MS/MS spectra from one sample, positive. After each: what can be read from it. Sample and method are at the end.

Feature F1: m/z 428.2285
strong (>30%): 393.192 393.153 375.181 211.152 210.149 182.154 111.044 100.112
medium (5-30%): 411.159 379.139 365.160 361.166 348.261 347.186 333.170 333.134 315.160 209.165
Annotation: Ion formula C21H34NO8+; adduct and structure open. Confidence 0.99. RT = 6.9 min.
Peaks: 393.192: C21H29O7+ loss of H2O + NH3; 375.181: C21H27O6+ loss of 2 H2O + NH3; 365.160: C19H25O7+ loss of C2H9NO; 361.166: C20H25O6+ loss of CH9NO2; 347.186: C20H27O5+ loss of CH7NO3; 333.170: C19H25O5+ loss of C2H9NO3; 333.134: C18H21O6+ loss of C3H13NO2; 315.160: C19H23O4+; 210.149: C12H20NO2+; 182.154: C11H20NO+; 111.044: C6H7O2+

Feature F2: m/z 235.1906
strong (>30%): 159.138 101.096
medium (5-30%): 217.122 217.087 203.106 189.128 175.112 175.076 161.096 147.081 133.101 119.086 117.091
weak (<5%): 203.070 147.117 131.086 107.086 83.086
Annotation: Likely formula C12H26O4 ([M+H]+, ion C12H27O4+). Likely class: Organooxygen compounds. Confidence 0.91. RT = 7.0 min.
Peaks: 159.138: C9H19O2+ loss of C3H8O2; 147.117: C11H15+ loss of CH12O4; 133.101: C10H13+; 119.086: C9H11+; 117.091: C6H13O2+; 107.086: C8H11+; 101.096: C6H13O+; 83.086: C6H11+

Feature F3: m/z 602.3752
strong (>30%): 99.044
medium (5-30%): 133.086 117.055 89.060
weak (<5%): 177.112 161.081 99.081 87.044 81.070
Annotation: Likely formula C27H52O13 ([M+NH4]+, ion C27H56NO13+). Confidence 0.96. RT = 7.0 min.
Peaks: 133.086: C6H13O3+; 117.055: C5H9O3+; 99.044: C5H7O2+; 89.060: C4H9O2+

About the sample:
Source given for the study: environmental samples
Acquired on: Q Exactive
Study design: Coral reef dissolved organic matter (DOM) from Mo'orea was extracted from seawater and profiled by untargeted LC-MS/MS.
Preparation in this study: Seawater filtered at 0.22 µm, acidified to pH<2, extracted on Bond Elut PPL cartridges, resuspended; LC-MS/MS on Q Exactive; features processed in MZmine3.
Setting: coral reef, Mo'orea
Method: Q Exactive LC-MS/MS, PPL extract
Material: seawater DOM (PPL extract)
Study: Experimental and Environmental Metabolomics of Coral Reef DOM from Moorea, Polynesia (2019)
